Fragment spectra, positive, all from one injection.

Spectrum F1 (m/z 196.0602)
**Big peaks, over 40%** 110.024 [C5H4NO2+ (loss of C4H6O2)]; 150.055 [C8H8NO2+ (loss of CH2O2)]; 196.060 [C9H10NO4+ precursor]
**Mid-size peaks, 10 to 40%** 128.034 [C5H6NO3+ (loss of C4H4O)]; 154.050 [C7H8NO3+ (loss of C2H2O)]
**Small peaks, up to 10%** 168.065 [C8H10NO3+ (loss of CO)]; 108.044 [C6H6NO+ (loss of C3H4O3)]; 122.060 [C7H8NO+ (loss of C2H2O3)]; 82.029 [C4H4NO+]
Call: The ion is C9H10NO4+. Possibly formed in the source. RT 114 s.

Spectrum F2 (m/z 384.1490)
**Big peaks, over 40%** 204.087 [C8H14NO5+]; 138.055 [C7H8NO2+]; 126.055 [C6H8NO2+]
**Mid-size peaks, 10 to 40%** 168.066 [C8H10NO3+]; 186.076 [C8H12NO4+]; 144.066 [C6H10NO3+]; 222.098 [C8H16NO6+]
**Small peaks, up to 10%** 84.044 [C4H6NO+]
Call: Gal.beta.1-4GlcNAc, CC(=O)NC1C(O)OC(CO)C(OC2OC(CO)C(O)C(O)C2O)C1O or a close isomer (C14H25NO11, [M+H]+). RT 115 s.
Ranked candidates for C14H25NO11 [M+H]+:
- Gal.beta.1-4GlcNAc, CC(=O)NC1C(O)OC(CO)C(OC2OC(CO)C(O)C(O)C2O)C1O 28%
- Glycan Lacto-N-biose, CC(=O)NC1C(O)OC(CO)C(O)C1OC1OC(CO)C(O)C(O)C1O 14%
- beta-Galp-(1->6)-GlcNAcp, CC(=O)NC1C(O)OC(COC2OC(CO)C(O)C(O)C2O)C(O)C1O 7%
- beta-GalpNAc-(1->2)-Galp, CC(=O)NC1C(OC2C(O)OC(CO)C(O)C2O)OC(CO)C(O)C1O 3%
- not listed 48%

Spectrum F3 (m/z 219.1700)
**Big peaks, over 40%** 144.102 [C7H14NO2+ (loss of C3H9NO)]
**Mid-size peaks, 10 to 40%** 219.170 [C10H23N2O3+ precursor]; 130.086 [C6H12NO2+ (loss of C4H11NO)]
**Small peaks, up to 10%** 84.081 [C5H10N+]; 201.050
Call: The ion is C10H23N2O3+. RT 115 s.

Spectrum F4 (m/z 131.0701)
**Big peaks, over 40%** 67.054 [C5H7+ (loss of CH2O2 + H2O)]; 73.028 [C3H5O2+ (loss of C3H6O)]; 59.049 [C3H7O+ (loss of C3H4O2)]; 57.034 [C3H5O+ (loss of C3H6O2)]; 85.028 [C4H5O2+ (loss of C2H6O)]; 71.049 [C4H7O+ (loss of C2H4O2)]; 131.070 [C6H11O3+ precursor]; 83.049 [C5H7O+ (loss of CH4O2)]; 113.060 [C6H9O2+ (loss of H2O)]
**Mid-size peaks, 10 to 40%** 69.034 [C4H5O+ (loss of C2H6O2)]; 55.055 [C4H7+ (loss of C2H4O3)]; 85.084; 61.029 [C2H5O2+ (loss of C4H6O)]; 125.961; 57.070 [C4H9+ (loss of C2H2O3)]; 113.071; 85.065 [C5H9O+ (loss of CH2O2)]; 95.049 [C6H7O+ (loss of 2 H2O)]; 107.950; 87.044 [C4H7O2+ (loss of C2H4O)]; 88.076; 85.076
**Small peaks, up to 10%** 73.065 [C4H9O+ (loss of C2H2O2)]; 56.050; 72.937; 76.039; 84.081; 71.929
Call: The ion is C6H11O3+. RT 116 s.

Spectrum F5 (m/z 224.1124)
**Big peaks, over 40%** 206.102 [C8H16NO5+ (loss of H2O)]; 224.113 [C8H18NO6+ precursor]
**Mid-size peaks, 10 to 40%** 188.092 [C8H14NO4+ (loss of 2 H2O)]; 60.045 [C2H6NO+]; 111.044 [C6H7O2+]; 182.102 [C6H16NO5+ (loss of C2H2O)]; 164.092 [C6H14NO4+ (loss of C2H4O2)]; 129.054 [C6H9O3+ (loss of C2H9NO3)]; 146.081 [C6H12NO3+ (loss of C2H6O3)]; 110.060 [C6H8NO+]; 128.070 [C6H10NO2+ (loss of C2H8O4)]; 114.055 [C5H8NO2+]
**Small peaks, up to 10%** 170.081 [C8H12NO3+ (loss of 3 H2O)]; 102.055 [C4H8NO2+]; 56.050 [C3H6N+]; 207.032; 83.049 [C5H7O+]
Call: C8H18NO6+; most likely C8H17NO6 as [M+H]+. No structure assigned. RT 116 s.
Ranked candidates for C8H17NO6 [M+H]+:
- N-(1,3,4,5,6-pentahydroxyhexan-2-yl)acetamide, CC(=O)NC(CO)C(O)C(O)C(O)CO 45%
- N-[(2S,3R,4R,5R)-2,3,4,5,6-pentahydroxyhexyl]acetamide, CC(=O)NCC(O)C(O)C(O)C(O)CO 10%
- CC(=O)NC(CO)C(O)C(CO)OCO 4%
- not listed 41%

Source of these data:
Organism or sample type: Homo sapiens
Preparation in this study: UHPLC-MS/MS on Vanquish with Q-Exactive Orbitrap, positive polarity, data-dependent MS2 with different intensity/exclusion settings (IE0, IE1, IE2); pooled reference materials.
Sample metadata: method: LC-MS/MS positive, data-dependent MS2 setting IE0; material: urine; treatment: smokers
Title: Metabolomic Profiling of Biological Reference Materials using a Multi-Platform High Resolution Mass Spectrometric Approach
